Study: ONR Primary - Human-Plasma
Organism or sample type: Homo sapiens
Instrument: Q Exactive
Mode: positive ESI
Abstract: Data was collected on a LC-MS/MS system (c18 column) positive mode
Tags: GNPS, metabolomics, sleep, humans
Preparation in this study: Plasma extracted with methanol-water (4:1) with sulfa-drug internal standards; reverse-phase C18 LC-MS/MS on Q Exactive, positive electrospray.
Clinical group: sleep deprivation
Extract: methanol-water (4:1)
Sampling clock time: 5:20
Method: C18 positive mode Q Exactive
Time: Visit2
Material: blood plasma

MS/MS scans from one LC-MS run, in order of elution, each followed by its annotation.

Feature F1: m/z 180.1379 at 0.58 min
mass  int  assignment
91.0542  999  C7H7+ (loss of C4H11NO)
180.1381  715  C11H18NO+ precursor
88.0757  238  C4H10NO+ (loss of C7H8)
72.0810  135  C4H10N+
92.0575  35
137.0821  21
Result: Ion formula C11H18NO+; adduct and structure open. Class: Benzene and substituted derivatives.

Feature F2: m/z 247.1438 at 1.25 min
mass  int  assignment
188.0704  999  C11H10NO2+ (loss of C3H9N)
146.0601  709  C9H8NO+
60.0812  662  C3H10N+
160.0602  313
132.0654  260
144.0804  86  C10H10N+
230.9763  44
116.8627  38
90.9719  37
65.9922  36
Result: Ion formula C14H19N2O2+; adduct and structure open. Class: Carboxylic acids and derivatives.

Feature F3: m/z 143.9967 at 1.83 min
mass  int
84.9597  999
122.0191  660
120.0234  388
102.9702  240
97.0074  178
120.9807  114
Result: Unknown.

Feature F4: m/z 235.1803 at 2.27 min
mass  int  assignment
86.0964  999  C5H12N+
235.1812  142  C14H23N2O+ precursor
102.0548  103
132.0655  22
Result: C14H23N2O+; most likely C14H22N2O as [M+H]+. No structure assigned. Class: Benzene and substituted derivatives.

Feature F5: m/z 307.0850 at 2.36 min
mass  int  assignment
307.0854  999  C13H15N4O3S+ precursor
204.0433  479  C6H10N3O3S+
124.0867  386  C6H10N3+
184.0062  292  C7H6NO3S+
241.1092  146  C13H13N4O+ (loss of H2O2S)
123.0786  78  C6H9N3+•
219.1267  74
99.9552  71
84.1113  70
76.9064  68
89.8624  66
138.9455  62
64.9796  55
Result: C13H15N4O3S+; most likely C13H14N4O3S as [M+H]+. No structure assigned. Class: Benzene and substituted derivatives.
Possible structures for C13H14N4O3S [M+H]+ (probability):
  Cc1cc(C)nc(NS(=O)(=O)c2ccc(NC=O)cc2)n1 45%
  formylsulfamethin, Cc1cc(NS(=O)(=O)c2ccc(NC=O)cc2)nc(C)n1 11%
  C=Nc1ccc(S(=O)(=O)Nc2nc(C)cc(C)n2)cc1O (in silico) 3%
  other 41%

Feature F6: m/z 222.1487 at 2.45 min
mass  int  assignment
222.1485  999  C13H20NO2+ precursor
204.1379  406  C13H18NO+ (loss of H2O)
119.0498  75  C8H7O+
163.0757  64  C10H11O2+ (loss of C3H9N)
132.1309  56
74.9056  52
70.0810  48
79.9575  47
Result: Ion formula C13H20NO2+; adduct and structure open.

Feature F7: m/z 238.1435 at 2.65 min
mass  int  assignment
220.1330  999  C13H18NO2+ (loss of H2O)
238.1433  870  C13H20NO3+ precursor
192.1380  136  C12H18NO+ (loss of CH2O2)
221.1358  50
84.9597  22
63.0943  20
Result: C13H20NO3+; most likely C13H19NO3 as [M+H]+. No structure assigned.

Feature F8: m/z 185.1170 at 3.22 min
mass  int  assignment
101.0232  999  C4H5O3+ (loss of C6H12)
84.9597  910
167.1062  425  C10H15O2+ (loss of H2O)
107.0853  292  C8H11+ (loss of C2H6O3)
102.9700  251
185.1167  214  C10H17O3+ precursor
99.0439  207  C5H7O2+ (loss of C5H10O)
85.1012  108  C6H13+
73.0288  101  C3H5O2+
162.0068  95
114.1276  91
143.9965  80
120.9802  79
141.1378  79
Result: Ion formula C10H17O3+; adduct and structure open.
Possible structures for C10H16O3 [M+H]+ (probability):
  [2-(2-methylpent-3-enyl)-1,3-dioxol-4-yl]methanol, CC=CC(C)CC1OC=C(CO)O1 12%
  7-butan-2-yloxepane-2,5-dione, CCC(C)C1CC(=O)CCC(=O)O1 3%
  other 85%

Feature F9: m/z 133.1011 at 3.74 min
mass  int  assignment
105.0698  999  C8H9+ (loss of C2H4)
133.1008  852  C10H13+ precursor
91.0542  395  C7H7+ (loss of C3H6)
92.9002  60
106.0732  59
131.0853  46
89.0593  44
92.9480  40
74.9310  38
91.9483  32
Result: Ion formula C10H13+; adduct and structure open.

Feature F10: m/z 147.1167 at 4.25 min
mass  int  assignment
147.1168  999  C11H15+ precursor
105.0699  764  C8H9+ (loss of C3H6)
124.0150  579
119.0855  521  C9H11+ (loss of C2H4)
91.0542  274  C7H7+ (loss of C4H8)
123.9642  117
130.0285  90
64.9548  70
67.0546  67  C5H7+ (loss of C6H8)
104.9073  67
79.0543  60  C6H7+ (loss of C5H8)
66.9167  48
Result: Ion formula C11H15+; adduct and structure open.

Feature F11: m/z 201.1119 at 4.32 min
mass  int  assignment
55.0547  999  C4H7+
101.0595  908  C5H9O2+
129.0545  884  C6H9O3+ (loss of C4H8O)
111.0439  866  C6H7O2+ (loss of C4H10O2)
147.0648  468  C6H11O4+ (loss of C4H6)
83.0492  208  C5H7O+
201.1117  175  C10H17O4+ precursor
183.1023  72  C10H15O3+ (loss of H2O)
155.9746  51
177.9558  41
193.8734  41
158.1071  39
112.0478  38
141.9858  38
Result: Ion formula C10H17O4+; adduct and structure open. May be an in-source fragment.

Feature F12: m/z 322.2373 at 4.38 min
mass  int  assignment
304.2260  999  C19H30NO2+ (loss of H2O)
322.2368  268  C19H32NO3+ precursor
305.2310  187
272.1996  83
105.9498  42
242.0862  41
Result: C19H32NO3+; most likely C19H31NO3 as [M+H]+. No structure assigned.
